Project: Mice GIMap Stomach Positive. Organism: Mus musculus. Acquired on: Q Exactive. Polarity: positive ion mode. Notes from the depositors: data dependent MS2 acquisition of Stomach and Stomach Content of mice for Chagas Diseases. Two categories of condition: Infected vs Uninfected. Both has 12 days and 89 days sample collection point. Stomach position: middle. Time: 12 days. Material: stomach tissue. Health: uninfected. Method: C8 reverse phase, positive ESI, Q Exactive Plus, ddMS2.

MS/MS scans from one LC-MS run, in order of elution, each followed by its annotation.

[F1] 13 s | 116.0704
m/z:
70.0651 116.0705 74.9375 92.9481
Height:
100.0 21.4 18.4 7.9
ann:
[C4H8N+] [C5H10NO2+ precursor] - -
Composition C5H10NO2+; not identified further. Possibly formed in the source. Estimated probability 1.00.

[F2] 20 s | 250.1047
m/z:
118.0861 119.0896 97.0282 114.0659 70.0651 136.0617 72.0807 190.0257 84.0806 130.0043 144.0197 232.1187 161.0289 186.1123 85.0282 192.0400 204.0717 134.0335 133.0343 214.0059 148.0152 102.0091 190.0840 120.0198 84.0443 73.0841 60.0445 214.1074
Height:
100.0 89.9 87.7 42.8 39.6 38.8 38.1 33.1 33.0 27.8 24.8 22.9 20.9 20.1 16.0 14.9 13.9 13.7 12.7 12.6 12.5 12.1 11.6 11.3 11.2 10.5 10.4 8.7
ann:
[C5H12NO2+] - [C5H5O2+] - [C4H8N+] - [C4H10N+] - [C5H10N+] - - - - [C9H16NO3+] [C4H5O2+] - - - - - - - [C9H13NNaO2+] [C7H4O2+•] [C4H6NO+] - [C2H6NO+] [C10H16NO4+]
Composition C11H17NNaO4+; not identified further. This ion alone may not settle the call. Estimated probability 0.93.

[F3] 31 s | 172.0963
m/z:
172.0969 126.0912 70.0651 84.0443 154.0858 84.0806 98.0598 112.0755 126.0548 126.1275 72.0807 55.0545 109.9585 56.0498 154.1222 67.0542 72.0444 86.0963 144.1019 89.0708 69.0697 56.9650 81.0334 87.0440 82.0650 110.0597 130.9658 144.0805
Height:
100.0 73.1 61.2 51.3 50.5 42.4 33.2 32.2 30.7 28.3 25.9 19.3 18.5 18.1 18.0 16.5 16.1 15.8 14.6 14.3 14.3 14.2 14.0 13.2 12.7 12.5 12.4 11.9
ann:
[C8H14NO3+ precursor] [C7H12NO+] [C4H8N+] [C4H6NO+] [C8H12NO2+] [C5H10N+] [C5H8NO+] [C6H10NO+] [C6H8NO2+] - [C4H10N+] [C4H7+] - [C3H6N+] - [C5H7+] [C3H6NO+] [C5H12N+] [C7H14NO2+] - [C5H9+] - [C5H5O+] [C4H7O2+] [C5H8N+] [C6H8NO+] - -
Ion formula probably C8H14NO3+. Estimated probability 0.69.

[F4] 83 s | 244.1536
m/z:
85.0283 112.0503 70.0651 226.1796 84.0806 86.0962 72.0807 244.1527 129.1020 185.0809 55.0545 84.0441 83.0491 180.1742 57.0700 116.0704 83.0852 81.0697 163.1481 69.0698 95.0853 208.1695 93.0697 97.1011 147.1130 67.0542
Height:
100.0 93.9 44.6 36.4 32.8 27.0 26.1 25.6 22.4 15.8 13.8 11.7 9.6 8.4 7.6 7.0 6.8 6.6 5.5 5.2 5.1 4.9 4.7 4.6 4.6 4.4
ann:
[C4H5O2+] - [C4H8N+] - [C5H10N+] [C5H12N+] [C4H10N+] [C12H22NO4+ precursor] - [C9H13O4+] [C4H7+] [C4H6NO+] [C5H7O+] - [C4H9+] [C5H10NO2+] [C6H11+] [C6H9+] - [C5H9+] [C7H11+] - [C7H9+] [C7H13+] - [C5H7+]
Level 3: CAR 5:1 | C12H21NO4 | [M+H]+. The chain is known only by its carbons and double bonds.

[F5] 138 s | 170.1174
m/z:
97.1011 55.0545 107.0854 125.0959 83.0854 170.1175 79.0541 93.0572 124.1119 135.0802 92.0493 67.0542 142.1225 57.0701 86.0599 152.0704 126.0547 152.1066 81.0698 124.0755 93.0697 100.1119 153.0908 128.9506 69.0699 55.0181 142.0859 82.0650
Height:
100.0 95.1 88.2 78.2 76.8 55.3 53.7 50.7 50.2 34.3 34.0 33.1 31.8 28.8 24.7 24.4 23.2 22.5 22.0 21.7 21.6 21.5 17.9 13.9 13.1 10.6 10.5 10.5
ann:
[C7H13+] [C4H7+] [C8H11+] [C8H13O+] [C6H11+] [C9H16NO2+ precursor] [C6H7+] [C6H7N+•] [C8H14N+] [C9H11O+] [C6H6N+] [C5H7+] [C8H16NO+] [C4H9+] [C4H8NO+] - [C6H8NO2+] [C9H14NO+] [C6H9+] [C7H10NO+] [C7H9+] [C6H14N+] [C9H13O2+] - [C5H9+] [C3H3O+] [C7H12NO2+] [C5H8N+]
Composition C9H16NO2+; not identified further. Estimated probability 1.00.

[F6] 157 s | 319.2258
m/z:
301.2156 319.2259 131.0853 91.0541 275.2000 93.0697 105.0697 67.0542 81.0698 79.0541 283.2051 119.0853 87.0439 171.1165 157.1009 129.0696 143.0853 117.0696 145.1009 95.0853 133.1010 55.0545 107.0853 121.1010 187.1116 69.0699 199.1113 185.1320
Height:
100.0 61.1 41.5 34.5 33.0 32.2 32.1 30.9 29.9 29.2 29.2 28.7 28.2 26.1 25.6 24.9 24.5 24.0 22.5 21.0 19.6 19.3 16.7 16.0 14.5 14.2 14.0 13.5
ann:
[C20H29O2+] [C20H31O3+ precursor] [C10H11+] [C7H7+] [C18H27O2+] [C7H9+] [C8H9+] [C5H7+] [C6H9+] [C6H7+] [C20H27O+] [C9H11+] [C4H7O2+] [C13H15+] [C12H13+] [C10H9+] [C11H11+] [C9H9+] [C11H13+] [C7H11+] [C10H13+] [C4H7+] [C8H11+] [C9H13+] [C13H15O+] [C5H9+] - [C14H17+]
Composition C20H31O3+; not identified further. Estimated probability 1.00.

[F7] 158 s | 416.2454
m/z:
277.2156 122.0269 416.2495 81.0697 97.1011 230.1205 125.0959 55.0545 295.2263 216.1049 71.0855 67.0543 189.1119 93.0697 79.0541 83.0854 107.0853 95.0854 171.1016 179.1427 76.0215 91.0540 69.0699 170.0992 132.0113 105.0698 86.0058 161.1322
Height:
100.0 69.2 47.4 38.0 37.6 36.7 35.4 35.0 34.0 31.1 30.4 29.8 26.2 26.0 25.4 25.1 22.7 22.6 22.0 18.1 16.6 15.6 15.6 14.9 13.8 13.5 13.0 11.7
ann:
[C18H29O2+] [C3H8NO2S+] [C21H38NO5S+ precursor] [C6H9+] [C7H13+] [C11H20NO2S+] [C8H13O+] [C4H7+] [C18H31O3+] [C10H18NO2S+] [C5H11+] [C5H7+] [C9H17O4+] [C7H9+] [C6H7+] [C6H11+] [C8H11+] [C7H11+] [C9H15O3+] [C12H19O+] [C2H6NS+] [C7H7+] [C5H9+] [C9H16NS+] [C4H6NO2S+] [C8H9+] [C3H4NS+] [C12H17+]
Ion C21H38NO5S+, likely [M+H]+ of C21H37NO5S; structure open. Estimated probability 0.75.

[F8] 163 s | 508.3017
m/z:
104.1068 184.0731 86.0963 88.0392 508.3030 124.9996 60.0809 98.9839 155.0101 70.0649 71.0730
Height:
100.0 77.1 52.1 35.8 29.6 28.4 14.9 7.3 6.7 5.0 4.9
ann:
[C5H14NO+] [C5H15NO4P+] [C5H12N+] [C3H6NO2+] [C24H47NO8P+ precursor] [C2H6O4P+] [C3H10N+] [H4O4P+] [C3H8O5P+] [C4H8N+] -
Composition C24H47NO8P+; not identified further. Likely class: Glycerophospholipids. Estimated probability 0.94.

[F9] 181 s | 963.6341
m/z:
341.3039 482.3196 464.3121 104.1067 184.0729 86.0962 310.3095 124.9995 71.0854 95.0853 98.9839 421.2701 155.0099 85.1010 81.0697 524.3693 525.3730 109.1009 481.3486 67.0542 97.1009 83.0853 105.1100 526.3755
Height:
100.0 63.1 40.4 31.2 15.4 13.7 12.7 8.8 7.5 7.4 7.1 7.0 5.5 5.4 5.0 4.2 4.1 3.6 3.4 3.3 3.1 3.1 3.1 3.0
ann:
[C21H41O3+] - [C23H47NO6P+] [C5H14NO+] [C5H15NO4P+] [C5H12N+] [C20H40NO+] [C2H6O4P+] [C5H11+] [C7H11+] [H4O4P+] - [C3H8O5P+] [C6H13+] [C6H9+] - - - - - - - - -
Composition C46H97N2O14P2+; not identified further. Estimated probability 0.96.

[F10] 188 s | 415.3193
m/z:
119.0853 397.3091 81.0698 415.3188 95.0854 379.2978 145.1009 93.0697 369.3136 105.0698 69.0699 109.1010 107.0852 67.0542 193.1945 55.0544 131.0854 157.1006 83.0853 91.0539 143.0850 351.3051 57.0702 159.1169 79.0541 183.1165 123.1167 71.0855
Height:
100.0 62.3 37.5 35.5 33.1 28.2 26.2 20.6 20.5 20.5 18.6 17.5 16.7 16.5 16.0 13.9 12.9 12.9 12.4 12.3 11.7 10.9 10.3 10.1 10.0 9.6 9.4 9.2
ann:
[C9H11+] [C27H41O2+] [C6H9+] [C27H43O3+ precursor] [C7H11+] [C27H39O+] [C11H13+] [C7H9+] [C26H41O+] [C8H9+] [C5H9+] [C8H13+] [C8H11+] [C5H7+] [C14H25+] [C4H7+] [C10H11+] [C12H13+] [C6H11+] [C7H7+] [C11H11+] [C26H39+] [C4H9+] [C12H15+] [C6H7+] [C14H15+] [C9H15+] [C5H11+]
Composition C27H43O3+; not identified further. Estimated probability 0.97.

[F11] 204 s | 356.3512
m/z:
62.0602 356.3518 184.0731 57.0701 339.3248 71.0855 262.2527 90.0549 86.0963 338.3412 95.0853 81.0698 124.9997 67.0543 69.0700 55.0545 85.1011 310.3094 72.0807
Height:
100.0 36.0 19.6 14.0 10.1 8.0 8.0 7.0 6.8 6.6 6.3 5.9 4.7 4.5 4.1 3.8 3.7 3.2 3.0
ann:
[C2H8NO+] [C22H46NO2+ precursor] - [C4H9+] [C22H43O2+] [C5H11+] - [C3H8NO2+] - [C22H44NO+] [C7H11+] [C6H9+] - [C5H7+] [C5H9+] - - - -
N-acylethanolamine; NAE 20:0; C22H45NO2; [M+H]+. Branching and the place of the chain on the backbone are not determined.

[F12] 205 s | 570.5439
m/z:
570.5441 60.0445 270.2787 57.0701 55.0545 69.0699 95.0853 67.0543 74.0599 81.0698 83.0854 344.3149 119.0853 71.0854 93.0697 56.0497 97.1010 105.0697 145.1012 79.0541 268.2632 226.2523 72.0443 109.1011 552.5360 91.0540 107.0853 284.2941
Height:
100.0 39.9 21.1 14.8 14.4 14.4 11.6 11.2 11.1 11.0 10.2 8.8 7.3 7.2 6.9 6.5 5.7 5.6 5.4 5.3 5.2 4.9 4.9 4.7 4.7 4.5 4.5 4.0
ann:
[C35H72NO4+ precursor] [C2H6NO+] [C17H36NO+] [C4H9+] [C4H7+] [C5H9+] [C7H11+] [C5H7+] [C3H8NO+] [C6H9+] [C6H11+] [C20H42NO3+] [C9H11+] [C5H11+] [C7H9+] [C3H6N+] [C7H13+] [C8H9+] [C11H13+] [C6H7+] [C17H34NO+] [C15H32N+] [C3H6NO+] [C8H13+] [C35H70NO3+] [C7H7+] [C8H11+] [C18H38NO+]
Formula only (level 4): C35H71NO4, [M+H]+.

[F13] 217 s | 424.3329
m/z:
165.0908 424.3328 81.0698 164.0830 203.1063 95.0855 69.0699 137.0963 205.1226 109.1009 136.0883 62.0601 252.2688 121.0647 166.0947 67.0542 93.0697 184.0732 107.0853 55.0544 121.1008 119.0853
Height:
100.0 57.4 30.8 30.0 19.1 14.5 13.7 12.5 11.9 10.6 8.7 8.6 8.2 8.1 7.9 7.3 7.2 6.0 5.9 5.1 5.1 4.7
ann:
[C10H13O2+] [C29H44O2+ precursor] [C6H9+] [C10H12O2+•] [C13H15O2+] [C7H11+] [C5H9+] [C9H13O+] [C13H17O2+] [C8H13+] - - - [C8H9O+] - [C5H7+] [C7H9+] - [C8H11+] [C4H7+] [C9H13+] [C9H11+]
The ion is best explained as C29H44O2+.

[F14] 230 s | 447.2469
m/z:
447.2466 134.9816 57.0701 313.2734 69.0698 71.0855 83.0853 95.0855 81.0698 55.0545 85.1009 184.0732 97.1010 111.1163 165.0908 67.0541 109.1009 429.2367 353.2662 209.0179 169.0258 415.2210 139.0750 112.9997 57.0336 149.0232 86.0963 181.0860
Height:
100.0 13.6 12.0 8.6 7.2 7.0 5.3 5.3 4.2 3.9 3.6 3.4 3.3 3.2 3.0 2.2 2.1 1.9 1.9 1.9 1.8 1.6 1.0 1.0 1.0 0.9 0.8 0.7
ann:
[C20H41NaO7P+ precursor] [CH5NaO4P+] [C4H9+] [C19H37O3+] [C5H9+] [C5H11+] [C6H11+] [C7H11+] [C6H9+] [C4H7+] [C6H13+] [C9H12O4+•] [C7H13+] [C8H15+] [C10H13O2+] [C5H7+] [C8H13+] [C20H39NaO6P+] [C19H38NaO4+] [C4H11NaO6P+] - [C19H37NaO6P+] [C8H11O2+] - [C3H5O+] [C8H5O3+] - [C10H13O3+]
Ion C20H41NaO7P+, likely [M+Na]+ of C20H41O7P; structure open. Likely class: Glycerophospholipids. Estimated probability 0.93.
Chance of each structure for C20H41O7P [M+Na]+: CCCCCCCCCCCCCCCC(=O)OCC(O)COP(=O)(O)OC 0.51; CCCCCCCCCCCCCCCC(=O)OC(CO)COP(=O)(O)OC (in silico) 0.05; other 0.44

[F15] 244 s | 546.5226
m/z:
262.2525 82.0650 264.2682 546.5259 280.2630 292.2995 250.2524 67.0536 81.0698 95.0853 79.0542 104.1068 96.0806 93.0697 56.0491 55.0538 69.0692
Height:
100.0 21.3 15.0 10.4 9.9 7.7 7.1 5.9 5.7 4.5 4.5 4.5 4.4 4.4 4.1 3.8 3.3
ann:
[C18H32N+] [C5H8N+] [C18H34N+] [C36H68NO2+ precursor] [C18H34NO+] [C20H38N+] [C17H32N+] [C5H7+] [C6H9+] [C7H11+] [C6H7+] [C5H14NO+] [C6H10N+] [C7H9+] [C3H6N+] - -
Composition C36H68NO2+; not identified further. Estimated probability 1.00.

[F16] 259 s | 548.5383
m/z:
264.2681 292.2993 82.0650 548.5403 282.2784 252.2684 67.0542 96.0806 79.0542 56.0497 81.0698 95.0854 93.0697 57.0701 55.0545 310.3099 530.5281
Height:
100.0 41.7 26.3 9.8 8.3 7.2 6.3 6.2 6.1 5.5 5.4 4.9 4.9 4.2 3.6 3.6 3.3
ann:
[C18H34N+] [C20H38N+] [C5H8N+] [C36H70NO2+ precursor] [C18H36NO+] [C17H34N+] [C5H7+] [C6H10N+] [C6H7+] [C3H6N+] [C6H9+] [C7H11+] [C7H9+] [C4H9+] - - -
Level 3: Cer 36:1;O2 | C36H71NO3 | [M+H-H2O]+. Only the total of carbons and double bonds is known.
